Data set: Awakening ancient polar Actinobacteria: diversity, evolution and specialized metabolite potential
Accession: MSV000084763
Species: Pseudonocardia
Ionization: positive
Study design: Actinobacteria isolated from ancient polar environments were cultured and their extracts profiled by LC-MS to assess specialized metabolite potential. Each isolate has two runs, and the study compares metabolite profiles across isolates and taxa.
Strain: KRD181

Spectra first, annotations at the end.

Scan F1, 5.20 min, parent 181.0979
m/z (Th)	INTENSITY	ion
64.9784	4.4
67.9978	5.2
77.0536	5.5
83.9025	5.5
94.0655	7.6	C6H8N+ (C3H5NO2 lost)
98.0388	4.2
103.9431	5.2
121.0652	100.0	C8H9O+ (CH4N2O lost)
122.0684	8.6
125.0714	17.1	C6H9N2O+ (C3H4O lost)
135.0920	49.2	C8H11N2+ (CH2O2 lost)
136.0762	10.8	C8H10NO+ (CH3NO lost)
138.0919	31.0	C8H12NO+ (HNCO lost)
153.1024	26.9	C8H13N2O+ (CO lost)
181.0979	17.2	C9H13N2O2+ (precursor)
Scan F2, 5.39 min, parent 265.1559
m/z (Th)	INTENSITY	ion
67.0275	5.6
89.8796	7.9
109.1393	5.5
120.0811	17.6	C8H10N+
126.8727	5.1
138.0919	66.9	C8H12NO+
139.0950	8.6
143.8726	5.6
166.0867	100.0	C9H12NO2+ (C5H9NO lost)
199.2563	5.3
202.2289	9.9
218.1178	5.8	C13H16NO2+ (CH5NO lost)
219.1497	9.3	C13H19N2O+ (CH2O2 lost)
224.1286	13.4	C12H18NO3+ (C2H3N lost)
230.8336	4.8
236.1477	14.2
252.1847	7.7
256.9636	4.9
Scan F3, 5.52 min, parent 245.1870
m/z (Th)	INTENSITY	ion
69.0701	5.6	C5H9+
86.0968	100.0	C5H12N+
89.8810	4.5
130.0659	5.9	C9H8N+
132.1023	12.2	C6H14NO2+
181.0976	8.0
197.1283	7.2	C10H17N2O2+ (C2H8O lost)
198.1322	56.6
199.1809	49.2	C11H23N2O+ (CH2O2 lost)
202.2325	4.9
Scan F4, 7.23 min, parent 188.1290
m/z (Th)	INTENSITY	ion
86.0969	100.0	C5H12N+
132.1026	51.3	C6H14NO2+ (C3H4O lost)
142.1233	48.3	C8H16NO+ (CH2O2 lost)
Scan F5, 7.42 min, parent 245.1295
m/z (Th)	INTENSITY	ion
120.0814	100.0	C8H10N+
131.0498	6.8	C9H7O+
172.1122	4.9	C12H14N+ (C2H3NO2 lost)
217.1344	66.9	C13H17N2O+ (CO lost)
245.1294	6.8	C14H17N2O2+ (precursor)
Scan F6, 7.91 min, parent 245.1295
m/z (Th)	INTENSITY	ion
89.8823	4.4
120.0815	30.3	C8H10N+
121.0849	38.0
130.0657	6.2	C9H8N+
159.0925	10.9	C10H11N2+ (C4H6O2 lost)
187.0874	13.7	C11H11N2O+ (C3H6O lost)
188.0717	24.2	C11H10NO2+ (C3H7N lost)
201.1031	100.0	C12H13N2O+ (C2H4O lost)
202.2349	4.4
205.0979	28.2	C11H13N2O2+ (C3H4 lost)
211.0872	4.2	C13H11N2O+ (CH6O lost)
218.1378	36.4
Scan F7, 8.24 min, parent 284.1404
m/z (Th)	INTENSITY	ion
130.0657	100.0	C9H8N+ indolylmethyl (quinolinium)
132.0814	26.8	C9H10N+
153.0666	6.3	C7H9N2O2+
170.0607	33.3	C11H8NO+
222.9695	4.6
239.1189	4.6	C15H15N2O+ (CH3NO lost)
Scan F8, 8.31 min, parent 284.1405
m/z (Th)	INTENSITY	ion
130.0657	100.0	C9H8N+
132.0814	28.7	C9H10N+
153.0669	5.6	C7H9N2O2+
170.0607	32.9	C11H8NO+
222.9696	7.5
239.1187	5.0	C15H15N2O+ (CH3NO lost)

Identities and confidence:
F1 (181.0979): Composition C9H13N2O2+; not identified further.
F2 (265.1559): Composition C14H21N2O3+; not identified further. Estimated probability 0.98.
F3 (245.1870): Ion C12H25N2O3+, likely [M+H]+ of C12H24N2O3; structure open. Class: Carboxylic acids and derivatives.
Structure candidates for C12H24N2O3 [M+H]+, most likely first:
- Isoleucylisoleucine, CCC(C)C(N)C(=O)NC(C(=O)O)C(C)CC: 0.06
- Leucylleucine, CC(C)CC(N)C(=O)NC(CC(C)C)C(=O)O: 0.05
- not listed: 0.89
F4 (188.1290): Ion C9H18NO3+, likely [M+H]+ of C9H17NO3; structure open. Class: Carboxylic acids and derivatives.
Structure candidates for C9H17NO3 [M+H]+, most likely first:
- 4-methyl-2-(propanoylamino)pentanoic acid, CCC(=O)NC(CC(C)C)C(=O)O: 0.21
- not listed: 0.79
F5 (245.1295): cyclo(L-Phe-D-Pro), O=C1NC(Cc2ccccc2)C(=O)N2CCCC12 or a close isomer (C14H16N2O2, [M+H]+). Class: Carboxylic acids and derivatives. Estimated probability 0.95.
Structure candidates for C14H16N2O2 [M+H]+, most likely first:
- cyclo(L-Phe-D-Pro), O=C1NC(Cc2ccccc2)C(=O)N2CCCC12: 0.95
- not listed: 0.05
F6 (245.1295): Composition C14H17N2O2+; not identified further. Estimated probability 0.99.
F7 (284.1404): C16H17N3O2, seen as [M+H]+. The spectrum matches cyclo(L-Trp-L-Pro), O=C1NC(Cc2c[nH]c3ccccc23)C(=O)N2CCCC12 (MSI level 2).
F8 (284.1405): Tentative: cyclo(L-Trp-L-Pro) (C16H17N3O2, [M+H]+), O=C1NC(Cc2c[nH]c3ccccc23)C(=O)N2CCCC12, or a close isomer.
